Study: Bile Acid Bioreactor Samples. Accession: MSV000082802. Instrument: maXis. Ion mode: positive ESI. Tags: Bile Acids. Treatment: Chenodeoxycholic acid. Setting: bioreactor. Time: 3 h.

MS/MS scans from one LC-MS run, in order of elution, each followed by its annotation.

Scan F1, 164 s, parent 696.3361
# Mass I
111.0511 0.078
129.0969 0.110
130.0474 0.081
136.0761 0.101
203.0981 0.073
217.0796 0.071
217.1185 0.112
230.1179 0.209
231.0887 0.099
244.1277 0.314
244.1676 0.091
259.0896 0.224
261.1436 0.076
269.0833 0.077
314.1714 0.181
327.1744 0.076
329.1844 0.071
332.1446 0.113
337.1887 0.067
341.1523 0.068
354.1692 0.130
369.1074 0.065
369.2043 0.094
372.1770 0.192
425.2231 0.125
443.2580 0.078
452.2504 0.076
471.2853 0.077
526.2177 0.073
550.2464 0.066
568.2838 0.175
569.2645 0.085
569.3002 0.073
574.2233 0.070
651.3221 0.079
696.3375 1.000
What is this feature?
Ion C32H47N7NaO9+, likely [M+Na]+ of C32H47N7O9; structure open. This ion alone may not settle the call.
Fragment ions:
  m/z 136.0761 C8H10NO+
  m/z 696.3375 C32H47N7NaO9+ (precursor)

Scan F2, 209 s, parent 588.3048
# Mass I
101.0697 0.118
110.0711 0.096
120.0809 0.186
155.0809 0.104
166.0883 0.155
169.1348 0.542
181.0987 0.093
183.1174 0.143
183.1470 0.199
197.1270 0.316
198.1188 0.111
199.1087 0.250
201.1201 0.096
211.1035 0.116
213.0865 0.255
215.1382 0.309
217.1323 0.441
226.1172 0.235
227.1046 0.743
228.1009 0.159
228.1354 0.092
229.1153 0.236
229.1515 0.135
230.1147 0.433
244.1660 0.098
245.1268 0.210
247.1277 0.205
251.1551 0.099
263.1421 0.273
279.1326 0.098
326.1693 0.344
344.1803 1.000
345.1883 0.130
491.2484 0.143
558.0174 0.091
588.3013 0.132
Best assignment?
Ion C29H42N5O8+, likely [M+H]+ of C29H41N5O8; structure open. Likely class: Polypeptides.
Fragment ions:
  m/z 110.0711 C5H8N3+
  m/z 120.0809 C8H10N+
  m/z 155.0809 C7H11N2O2+
  m/z 166.0883 C9H12NO2+
  m/z 169.1348 C9H17N2O+
  m/z 181.0987 C9H13N2O2+
  m/z 183.1174 C14H15+
  m/z 199.1087 C9H15N2O3+
  m/z 211.1035 C5H15N4O5+
  m/z 213.0865 C9H13N2O4+
  m/z 215.1382 C10H19N2O3+
  m/z 228.1354 C10H18N3O3+
  m/z 229.1153 C5H17N4O6+
  m/z 230.1147 C9H16N3O4+
  m/z 244.1660 C11H22N3O3+
  m/z 247.1277 C10H19N2O5+
  m/z 251.1551 C17H19N2+
  m/z 491.2484 C24H35N4O7+ (loss of C5H7NO)
  m/z 588.3013 C29H42N5O8+ (precursor)

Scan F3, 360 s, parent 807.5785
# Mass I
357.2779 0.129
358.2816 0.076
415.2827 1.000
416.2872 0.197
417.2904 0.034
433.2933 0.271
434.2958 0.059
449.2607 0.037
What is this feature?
The ion is C48H80NaO8+. Likely class: Steroids and steroid derivatives.

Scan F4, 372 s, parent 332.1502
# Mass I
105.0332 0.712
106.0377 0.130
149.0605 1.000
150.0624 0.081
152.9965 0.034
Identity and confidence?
Best structure, with high confidence: Diethylene glycol dibenzoate, O=C(OCCOCCOC(=O)c1ccccc1)c1ccccc1 (C18H18O5, [M+NH4]+). Likely class: Benzene and substituted derivatives.
Chance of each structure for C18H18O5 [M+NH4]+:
  Diethylene glycol dibenzoate, O=C(OCCOCCOC(=O)c1ccccc1)c1ccccc1 0.96
  not listed 0.04
Fragment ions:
  m/z 105.0332 C7H5O+ benzoyl
  m/z 149.0605 C9H9O2+ (*CCOC(=O)c1ccccc1)
